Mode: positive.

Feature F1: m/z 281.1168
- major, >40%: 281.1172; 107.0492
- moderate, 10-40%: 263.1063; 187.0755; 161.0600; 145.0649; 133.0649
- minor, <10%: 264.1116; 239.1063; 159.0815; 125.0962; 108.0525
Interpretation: Ion formula C18H17O3+; adduct and structure open. RT 197 s.
Fragment ions: 281.1172 C18H17O3+ (precursor); 263.1063 C18H15O2+ (loss of H2O); 239.1063 C16H15O2+ (loss of C2H2O); 187.0755 C12H11O2+ (loss of C6H6O); 161.0600 C10H9O2+ (loss of C8H8O); 145.0649 C10H9O+ (loss of C8H8O2); 133.0649 C9H9O+ (loss of C9H8O2); 107.0492 C7H7O+ (loss of C11H10O2)

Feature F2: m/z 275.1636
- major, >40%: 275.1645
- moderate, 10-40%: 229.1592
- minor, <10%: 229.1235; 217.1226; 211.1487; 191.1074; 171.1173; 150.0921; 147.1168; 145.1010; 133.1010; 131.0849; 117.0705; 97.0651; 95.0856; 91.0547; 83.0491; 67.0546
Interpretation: Ion formula C17H23O3+; adduct and structure open. RT 202 s.
Fragment ions: 275.1645 C17H23O3+ (precursor); 229.1592 C16H21O+ (loss of CH2O2); 229.1235 C15H17O2+ (loss of C2H6O); 217.1226 C14H17O2+ (loss of C3H6O); 211.1487 C16H19+ (loss of CH2O2 + H2O); 191.1074 C12H15O2+ (loss of C5H8O); 171.1173 C13H15+ (loss of C4H8O3); 147.1168 C11H15+ (loss of C6H8O3); 145.1010 C11H13+ (loss of C6H10O3); 133.1010 C10H13+ (loss of C7H10O3); 131.0849 C10H11+ (loss of C7H12O3); 117.0705 C9H9+ (loss of C8H14O3); 97.0651 C6H9O+ (loss of C11H14O2); 95.0856 C7H11+ (loss of C10H12O3); 91.0547 C7H7+ (loss of C10H16O3); 83.0491 C5H7O+ (loss of C12H16O2); 67.0546 C5H7+

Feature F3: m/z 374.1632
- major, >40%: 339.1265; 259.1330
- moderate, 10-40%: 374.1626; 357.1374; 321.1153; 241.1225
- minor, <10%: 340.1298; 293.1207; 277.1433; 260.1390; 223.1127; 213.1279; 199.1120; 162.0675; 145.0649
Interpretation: Ion formula C17H28NO6S+; adduct and structure open. RT 207 s.
Fragment ions: 374.1626 C17H28NO6S+ (precursor); 357.1374 C17H25O6S+ (loss of NH3); 339.1265 C17H23O5S+ (loss of H2O + NH3); 321.1153 C17H21O4S+ (loss of 2 H2O + NH3); 293.1207 C16H21O3S+ (loss of CH7NO3); 277.1433 C16H21O4+ (loss of CH7NO2S); 259.1330 C16H19O3+ (loss of CH9NO3S); 241.1225 C16H17O2+ (loss of CH11NO4S); 213.1279 C15H17O+ (loss of C2H11NO5S); 199.1120 C14H15O+ (loss of C3H13NO5S); 145.0649 C10H9O+

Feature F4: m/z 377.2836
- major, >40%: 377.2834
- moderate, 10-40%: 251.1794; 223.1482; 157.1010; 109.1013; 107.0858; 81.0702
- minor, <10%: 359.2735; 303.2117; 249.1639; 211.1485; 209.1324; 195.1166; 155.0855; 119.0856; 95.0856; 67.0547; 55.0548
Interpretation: Ion formula C27H37O+; adduct and structure open. RT 203 s.
Fragment ions: 377.2834 C27H37O+ (precursor); 359.2735 C27H35+ (loss of H2O); 303.2117 C23H27+ (loss of C4H10O); 251.1794 C19H23+ (loss of C8H14O); 249.1639 C19H21+ (loss of C8H16O); 223.1482 C17H19+ (loss of C10H18O); 211.1485 C16H19+ (loss of C11H18O); 209.1324 C16H17+ (loss of C11H20O); 195.1166 C15H15+ (loss of C12H22O); 157.1010 C12H13+; 155.0855 C12H11+; 119.0856 C9H11+; 109.1013 C8H13+; 107.0858 C8H11+; 95.0856 C7H11+; 81.0702 C6H9+; 67.0547 C5H7+; 55.0548 C4H7+

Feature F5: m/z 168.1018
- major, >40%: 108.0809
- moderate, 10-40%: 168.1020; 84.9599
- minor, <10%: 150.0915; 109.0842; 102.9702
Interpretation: Likely formula C9H13NO2 ([M+H]+, ion C9H14NO2+). RT 205 s.
Fragment ions: 168.1020 C9H14NO2+ (precursor); 150.0915 C9H12NO+ (loss of H2O); 108.0809 C7H10N+ (loss of C2H4O2)

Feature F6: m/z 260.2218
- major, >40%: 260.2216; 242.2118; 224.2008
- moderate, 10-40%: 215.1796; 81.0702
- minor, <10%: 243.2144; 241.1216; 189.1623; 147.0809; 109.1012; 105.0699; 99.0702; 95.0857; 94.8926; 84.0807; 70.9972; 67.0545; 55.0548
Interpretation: Likely formula C14H29NO3 ([M+H]+, ion C14H30NO3+). Likely class: Fatty Acyls. RT 213 s.
Fragment ions: 260.2216 C14H30NO3+ (precursor); 242.2118 C14H28NO2+ (loss of H2O); 224.2008 C14H26NO+ (loss of 2 H2O); 109.1012 C8H13+ (loss of C6H17NO3); 105.0699 C8H9+ (loss of C6H21NO3); 95.0857 C7H11+ (loss of C7H19NO3); 81.0702 C6H9+ (loss of C8H21NO3)

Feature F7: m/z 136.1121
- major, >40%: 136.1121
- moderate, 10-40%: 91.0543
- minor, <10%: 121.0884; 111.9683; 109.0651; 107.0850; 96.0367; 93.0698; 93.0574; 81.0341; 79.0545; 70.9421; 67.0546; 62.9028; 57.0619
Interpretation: Ion formula C9H14N+; adduct and structure open. RT 179 s.
Fragment ions: 136.1121 C9H14N+ (precursor); 121.0884 C8H11N+•; 107.0850 C8H11+ (loss of CH3N); 93.0698 C7H9+ (loss of C2H5N); 91.0543 C7H7+ (loss of C2H7N); 79.0545 C6H7+ (loss of C3H7N); 67.0546 C5H7+ (loss of C4H7N)

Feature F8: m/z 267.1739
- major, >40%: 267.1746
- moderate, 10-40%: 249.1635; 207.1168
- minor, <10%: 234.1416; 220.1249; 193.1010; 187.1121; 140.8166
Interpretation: Ion formula C19H23O+; adduct and structure open. RT 175 s.
Fragment ions: 267.1746 C19H23O+ (precursor); 249.1635 C19H21+ (loss of H2O); 220.1249 C17H16+•; 207.1168 C16H15+ (loss of C3H8O); 193.1010 C15H13+ (loss of C4H10O); 187.1121 C13H15O+ (loss of C6H8)

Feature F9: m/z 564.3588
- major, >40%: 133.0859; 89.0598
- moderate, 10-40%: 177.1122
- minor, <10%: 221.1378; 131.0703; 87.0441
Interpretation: C24H50O13, seen as [M+NH4]+. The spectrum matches dodecaethylene glycol, OCCOCCOCCOCCOCCOCCOCCOCCOCCOCCOCCOCCO (MSI level 2). RT 177 s.
Fragment ions: 221.1378 C10H21O5+; 177.1122 C8H17O4+; 133.0859 C6H13O3+; 131.0703 C6H11O3+; 89.0598 C4H9O2+; 87.0441 C4H7O2+

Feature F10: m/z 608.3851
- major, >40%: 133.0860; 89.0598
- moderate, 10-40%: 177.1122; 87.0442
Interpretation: C26H54O14, [M+NH4]+: HO-PEG13-OH or an isomer (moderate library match). C(COCCOCCOCCOCCOCCOCCOCCOCCOCCOCCOCCO)OCCO. RT 182 s.
Fragment ions: 177.1122 C8H17O4+; 133.0860 C6H13O3+; 89.0598 C4H9O2+; 87.0442 C4H7O2+

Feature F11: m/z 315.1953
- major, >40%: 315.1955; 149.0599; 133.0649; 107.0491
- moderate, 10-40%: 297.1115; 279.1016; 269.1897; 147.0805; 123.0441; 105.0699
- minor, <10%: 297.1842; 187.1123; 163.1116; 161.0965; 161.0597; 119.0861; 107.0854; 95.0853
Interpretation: Ion formula C20H27O3+; adduct and structure open. RT 215 s.
Fragment ions: 315.1955 C20H27O3+ (precursor); 297.1842 C20H25O2+ (loss of H2O); 269.1897 C19H25O+ (loss of CH2O2); 187.1123 C13H15O+ (loss of C7H12O2); 163.1116 C11H15O+ (loss of C9H12O2); 161.0965 C11H13O+ (loss of C9H14O2); 161.0597 C10H9O2+ (loss of C10H18O); 149.0599 C9H9O2+ (loss of C11H18O); 147.0805 C10H11O+ (loss of C10H16O2); 133.0649 C9H9O+ (loss of C11H18O2); 123.0441 C7H7O2+ (loss of C13H20O); 119.0861 C9H11+ (loss of C11H16O3); 107.0854 C8H11+; 107.0491 C7H7O+; 105.0699 C8H9+; 95.0853 C7H11+

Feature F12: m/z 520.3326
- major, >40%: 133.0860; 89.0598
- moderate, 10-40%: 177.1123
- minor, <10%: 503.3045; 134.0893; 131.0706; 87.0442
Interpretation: [M+NH4]+ of undecaethylene glycol (C22H46O12); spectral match. OCCOCCOCCOCCOCCOCCOCCOCCOCCOCCOCCO. RT 171 s.
Fragment ions: 503.3045 C22H47O12+ (loss of NH3); 177.1123 C8H17O4+; 133.0860 C6H13O3+; 131.0706 C6H11O3+; 89.0598 C4H9O2+; 87.0442 C4H7O2+

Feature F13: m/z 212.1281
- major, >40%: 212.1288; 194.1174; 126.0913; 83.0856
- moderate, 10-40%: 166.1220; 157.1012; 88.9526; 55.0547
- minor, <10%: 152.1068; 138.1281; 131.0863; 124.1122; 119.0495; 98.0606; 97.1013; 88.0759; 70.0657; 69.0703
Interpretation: Ion formula C11H18NO3+; adduct and structure open. RT 200 s.
Fragment ions: 212.1288 C11H18NO3+ (precursor); 194.1174 C11H16NO2+ (loss of H2O); 166.1220 C10H16NO+ (loss of CH2O2); 152.1068 C9H14NO+ (loss of C2H4O2); 138.1281 C9H16N+ (loss of C2H2O3); 131.0863 C10H11+ (loss of CH7NO3); 126.0913 C7H12NO+ (loss of C4H6O2); 124.1122 C8H14N+ (loss of C3H4O3); 97.1013 C7H13+ (loss of C4H5NO3); 88.0759 C4H10NO+ (loss of C7H8O2); 83.0856 C6H11+ (loss of C5H7NO3); 70.0657 C4H8N+ (loss of C7H10O3); 69.0703 C5H9+ (loss of C6H9NO3); 55.0547 C4H7+ (loss of C7H11NO3)

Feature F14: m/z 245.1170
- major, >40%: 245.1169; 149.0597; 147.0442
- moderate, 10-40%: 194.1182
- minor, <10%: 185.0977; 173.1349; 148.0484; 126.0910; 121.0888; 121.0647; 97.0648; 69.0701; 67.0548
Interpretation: Ion formula C15H17O3+; adduct and structure open. RT 203 s.
Fragment ions: 245.1169 C15H17O3+ (precursor); 149.0597 C9H9O2+ (loss of C6H8O); 147.0442 C9H7O2+ (loss of C6H10O); 121.0647 C8H9O+ (loss of C7H8O2); 97.0648 C6H9O+ (loss of C9H8O2); 69.0701 C5H9+ (loss of C10H8O3); 67.0548 C5H7+ (loss of C10H10O3)

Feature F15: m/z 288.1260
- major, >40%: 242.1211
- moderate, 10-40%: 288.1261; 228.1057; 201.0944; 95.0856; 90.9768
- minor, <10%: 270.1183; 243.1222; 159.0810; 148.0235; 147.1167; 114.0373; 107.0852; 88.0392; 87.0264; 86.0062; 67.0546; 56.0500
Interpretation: Ion formula C13H22NO4S+; adduct and structure open. RT 187 s.
Fragment ions: 288.1261 C13H22NO4S+ (precursor); 242.1211 C12H20NO2S+ (loss of CH2O2); 228.1057 C11H18NO2S+ (loss of C2H4O2); 201.0944 C10H17O2S+ (loss of C3H5NO2); 114.0373 C5H8NS+ (loss of C8H14O4); 95.0856 C7H11+ (loss of C6H11NO4S); 87.0264 C4H7S+

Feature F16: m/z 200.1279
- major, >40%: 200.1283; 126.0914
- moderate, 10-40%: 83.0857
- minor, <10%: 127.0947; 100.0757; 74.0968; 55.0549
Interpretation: Ion formula C10H18NO3+; adduct and structure open. RT 198 s.
Fragment ions: 200.1283 C10H18NO3+ (precursor); 126.0914 C7H12NO+ (loss of C3H6O2); 83.0857 C6H11+ (loss of C4H7NO3); 74.0968 C4H12N+ (loss of C6H6O3); 55.0549 C4H7+ (loss of C6H11NO3)

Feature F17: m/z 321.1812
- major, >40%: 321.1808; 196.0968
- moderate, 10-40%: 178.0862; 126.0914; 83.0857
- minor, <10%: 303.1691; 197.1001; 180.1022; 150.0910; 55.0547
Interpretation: Tentative composition C17H25N2O4+. RT 188 s.
Fragment ions: 321.1808 C17H25N2O4+ (precursor); 196.0968 C10H14NO3+ (loss of C7H11NO); 178.0862 C10H12NO2+ (loss of C7H13NO2); 150.0910 C9H12NO+ (loss of C8H13NO3); 126.0914 C7H12NO+ (loss of C10H13NO3); 83.0857 C6H11+; 55.0547 C4H7+

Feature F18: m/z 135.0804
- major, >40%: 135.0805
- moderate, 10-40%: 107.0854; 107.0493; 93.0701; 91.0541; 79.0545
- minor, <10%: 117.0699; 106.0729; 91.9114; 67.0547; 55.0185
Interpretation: Ion formula C9H11O+; adduct and structure open. RT 194 s.
Fragment ions: 135.0805 C9H11O+ (precursor); 117.0699 C9H9+ (loss of H2O); 107.0854 C8H11+ (loss of CO); 107.0493 C7H7O+ (loss of C2H4); 93.0701 C7H9+ (loss of C2H2O); 91.0541 C7H7+ (loss of C2H4O); 79.0545 C6H7+ (loss of C3H4O); 67.0547 C5H7+ (loss of C4H4O); 55.0185 C3H3O+ (loss of C6H8)

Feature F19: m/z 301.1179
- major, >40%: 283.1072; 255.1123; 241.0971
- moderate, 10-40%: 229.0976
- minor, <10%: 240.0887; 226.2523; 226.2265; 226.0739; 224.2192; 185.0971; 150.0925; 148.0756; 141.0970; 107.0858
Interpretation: Likely formula C16H16N2O4 ([M+H]+, ion C16H17N2O4+). RT 214 s.
Structure candidates for C16H16N2O4 [M+H]+, most likely first: 16% C=CC1=C(C)C(=CC2=NC(=O)C(CCC(=O)O)=C2C)NC1=O; 84% something else
Fragment ions: 283.1072 C16H15N2O3+ (loss of H2O); 255.1123 C15H15N2O2+ (loss of CH2O2); 241.0971 C14H13N2O2+ (loss of C2H4O2); 229.0976 C13H13N2O2+ (loss of C3H4O2); 185.0971 C13H13O+ (loss of C3H4N2O3); 148.0756 C9H10NO+ (loss of C7H7NO3); 107.0858 C8H11+ (loss of C8H6N2O4)

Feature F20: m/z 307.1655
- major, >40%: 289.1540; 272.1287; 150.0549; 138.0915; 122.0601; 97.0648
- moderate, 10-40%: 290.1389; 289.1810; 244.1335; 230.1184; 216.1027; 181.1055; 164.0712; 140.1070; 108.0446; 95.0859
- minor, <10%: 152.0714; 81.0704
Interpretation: Ion formula C16H23N2O4+; adduct and structure open. RT 211 s.
Fragment ions: 290.1389 C16H20NO4+ (loss of NH3); 289.1540 C16H21N2O3+ (loss of H2O); 272.1287 C16H18NO3+ (loss of H2O + NH3); 244.1335 C15H18NO2+ (loss of CH5NO2); 230.1184 C14H16NO2+ (loss of C2H7NO2); 216.1027 C13H14NO2+ (loss of C3H9NO2); 164.0712 C9H10NO2+ (loss of C7H13NO2); 152.0714 C8H10NO2+ (loss of C8H13NO2); 150.0549 C8H8NO2+ (loss of C8H15NO2); 140.1070 C8H14NO+ (loss of C8H9NO3); 138.0915 C8H12NO+ (loss of C8H11NO3); 122.0601 C7H8NO+ (loss of C9H15NO3); 108.0446 C6H6NO+ (loss of C10H17NO3); 97.0648 C6H9O+; 95.0859 C7H11+; 81.0704 C6H9+

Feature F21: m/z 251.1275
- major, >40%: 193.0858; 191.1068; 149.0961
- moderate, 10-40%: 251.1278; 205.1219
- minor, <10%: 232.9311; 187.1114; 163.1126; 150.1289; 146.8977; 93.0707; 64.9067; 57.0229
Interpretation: Likely formula C14H18O4 ([M+H]+, ion C14H19O4+). RT 173 s.
Fragment ions: 251.1278 C14H19O4+ (precursor); 205.1219 C13H17O2+ (loss of CH2O2); 193.0858 C11H13O3+ (loss of C3H6O); 191.1068 C12H15O2+ (loss of C2H4O2); 187.1114 C13H15O+ (loss of CH2O2 + H2O); 163.1126 C11H15O+ (loss of C3H4O3); 149.0961 C10H13O+ (loss of C4H6O3); 93.0707 C7H9+ (loss of C7H10O4)

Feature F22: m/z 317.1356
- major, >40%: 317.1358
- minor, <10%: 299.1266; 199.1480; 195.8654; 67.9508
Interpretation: Ion formula C16H22NaO5+; adduct and structure open. RT 184 s.
Fragment ions: 317.1358 C16H22NaO5+ (precursor); 299.1266 C16H20NaO4+ (loss of H2O); 199.1480 C15H19+ (loss of CH3NaO5)

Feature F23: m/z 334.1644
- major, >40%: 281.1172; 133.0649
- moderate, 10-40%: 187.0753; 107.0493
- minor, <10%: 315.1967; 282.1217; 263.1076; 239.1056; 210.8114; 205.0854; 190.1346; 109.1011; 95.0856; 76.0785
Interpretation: Likely formula C18H20O5 ([M+NH4]+, ion C18H24NO5+). RT 197 s.
Fragment ions: 281.1172 C18H17O3+ (loss of 2 H2O + NH3); 263.1076 C18H15O2+ (loss of H9NO3); 205.0854 C12H13O3+ (loss of C6H11NO2); 187.0753 C12H11O2+ (loss of C6H13NO3); 133.0649 C9H9O+; 109.1011 C8H13+; 107.0493 C7H7O+; 95.0856 C7H11+

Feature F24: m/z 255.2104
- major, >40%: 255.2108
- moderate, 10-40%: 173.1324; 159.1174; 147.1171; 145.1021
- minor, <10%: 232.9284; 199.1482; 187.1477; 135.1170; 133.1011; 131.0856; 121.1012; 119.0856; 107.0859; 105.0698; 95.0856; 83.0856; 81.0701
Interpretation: Ion formula C19H27+; adduct and structure open. Likely class: Steroids and steroid derivatives. RT 174 s.
Fragment ions: 255.2108 C19H27+ (precursor); 199.1482 C15H19+ (loss of C4H8); 187.1477 C14H19+ (loss of C5H8); 173.1324 C13H17+ (loss of C6H10); 159.1174 C12H15+ (loss of C7H12); 147.1171 C11H15+ (loss of C8H12); 145.1021 C11H13+ (loss of C8H14); 135.1170 C10H15+ (loss of C9H12); 133.1011 C10H13+ (loss of C9H14); 131.0856 C10H11+ (loss of C9H16); 121.1012 C9H13+ (loss of C10H14); 119.0856 C9H11+ (loss of C10H16); 107.0859 C8H11+ (loss of C11H16); 105.0698 C8H9+ (loss of C11H18); 95.0856 C7H11+ (loss of C12H16); 83.0856 C6H11+ (loss of C13H16); 81.0701 C6H9+ (loss of C13H18)

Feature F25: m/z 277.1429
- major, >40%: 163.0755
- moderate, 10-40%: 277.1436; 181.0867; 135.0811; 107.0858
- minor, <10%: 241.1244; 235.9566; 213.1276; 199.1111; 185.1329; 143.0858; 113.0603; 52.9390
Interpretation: Ion formula C16H21O4+; adduct and structure open. RT 184 s.
Structure candidates for C16H20O4 [M+H]+, most likely first: 15% CC1=C(C)C(=O)C(CCC2(C)CCC(=O)O2)=C(C)C1=O; 9% CC(=CCC1=C(C)C(=O)C(C)=C(C)C1=O)CCC(=O)O; 76% something else
Fragment ions: 277.1436 C16H21O4+ (precursor); 213.1276 C15H17O+ (loss of CH2O2 + H2O); 199.1111 C14H15O+ (loss of C2H6O3); 185.1329 C14H17+ (loss of C2H4O4); 181.0867 C10H13O3+ (loss of C6H8O); 163.0755 C10H11O2+ (loss of C6H10O2); 143.0858 C11H11+ (loss of C5H10O4); 135.0811 C9H11O+ (loss of C7H10O3); 113.0603 C6H9O2+ (loss of C10H12O2); 107.0858 C8H11+ (loss of C8H10O4)

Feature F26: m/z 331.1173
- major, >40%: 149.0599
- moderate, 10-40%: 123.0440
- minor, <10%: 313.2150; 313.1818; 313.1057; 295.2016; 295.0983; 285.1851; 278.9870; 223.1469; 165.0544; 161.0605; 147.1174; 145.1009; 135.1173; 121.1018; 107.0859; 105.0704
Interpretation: Likely formula C18H18O6 ([M+H]+, ion C18H19O6+). Likely class: Furanoid lignans. RT 181 s.
Structure candidates for C18H18O6 [M+H]+, most likely first: 13% 3,4-bis[(3,4-dihydroxyphenyl)methyl]oxolan-2-one, O=C1OCC(Cc2ccc(O)c(O)c2)C1Cc1ccc(O)c(O)c1; 6% O=C1OCC(Cc2cc(O)cc(O)c2)C1Cc1cc(O)cc(O)c1 (in silico); 81% something else
Fragment ions: 165.0544 C9H9O3+ (loss of C9H10O3); 161.0605 C10H9O2+ (loss of C8H10O4); 149.0599 C9H9O2+ (loss of C9H10O4); 147.1174 C11H15+ (loss of C7H4O6); 145.1009 C11H13+ (loss of C7H6O6); 135.1173 C10H15+ (loss of C8H4O6); 123.0440 C7H7O2+; 121.1018 C9H13+; 107.0859 C8H11+; 105.0704 C8H9+

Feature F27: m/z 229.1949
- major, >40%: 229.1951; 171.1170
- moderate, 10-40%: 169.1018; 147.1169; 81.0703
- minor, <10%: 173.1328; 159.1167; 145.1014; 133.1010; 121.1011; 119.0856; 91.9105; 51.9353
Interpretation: Ion formula C17H25+; adduct and structure open. RT 214 s.
Fragment ions: 229.1951 C17H25+ (precursor); 173.1328 C13H17+ (loss of C4H8); 171.1170 C13H15+ (loss of C4H10); 159.1167 C12H15+ (loss of C5H10); 147.1169 C11H15+ (loss of C6H10); 145.1014 C11H13+ (loss of C6H12); 133.1010 C10H13+ (loss of C7H12); 121.1011 C9H13+ (loss of C8H12); 119.0856 C9H11+ (loss of C8H14); 81.0703 C6H9+ (loss of C11H16)

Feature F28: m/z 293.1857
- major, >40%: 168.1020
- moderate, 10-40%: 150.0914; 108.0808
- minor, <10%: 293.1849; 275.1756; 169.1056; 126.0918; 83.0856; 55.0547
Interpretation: Ion formula C16H25N2O3+; adduct and structure open. RT 188 s.
Fragment ions: 293.1849 C16H25N2O3+ (precursor); 168.1020 C9H14NO2+ (loss of C7H11NO); 150.0914 C9H12NO+ (loss of C7H13NO2); 126.0918 C7H12NO+ (loss of C9H13NO2); 108.0808 C7H10N+ (loss of C9H15NO3); 83.0856 C6H11+

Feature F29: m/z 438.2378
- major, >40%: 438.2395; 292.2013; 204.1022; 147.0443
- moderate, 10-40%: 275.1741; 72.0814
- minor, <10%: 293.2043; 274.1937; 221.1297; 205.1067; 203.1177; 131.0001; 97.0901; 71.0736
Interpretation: Tentative: Dicoumaroyl Spermidine (C25H31N3O4, [M+H]+), C(=O)(C=Cc1ccc(O)cc1)NCCCNCCCCNC(=O)C=Cc1ccc(O)cc1, or a close isomer. RT 180 s.
Fragment ions: 438.2395 C25H32N3O4+ (precursor); 292.2013 C16H26N3O2+ (loss of C9H6O2); 204.1022 C12H14NO2+; 203.1177 C12H15N2O+; 147.0443 C9H7O2+; 72.0814 C4H10N+

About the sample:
Source: Rattus norvegicus
Instrument: Q Exactive
Study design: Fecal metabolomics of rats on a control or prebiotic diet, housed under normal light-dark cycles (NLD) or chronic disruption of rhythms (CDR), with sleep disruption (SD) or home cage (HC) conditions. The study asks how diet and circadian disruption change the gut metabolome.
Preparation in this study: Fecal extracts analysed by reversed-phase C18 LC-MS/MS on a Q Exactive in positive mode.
Run details: setting: chronic disruption of rhythms; treatment: control diet; material: feces
Title: ONR Primary - Rat - fecal
Accession: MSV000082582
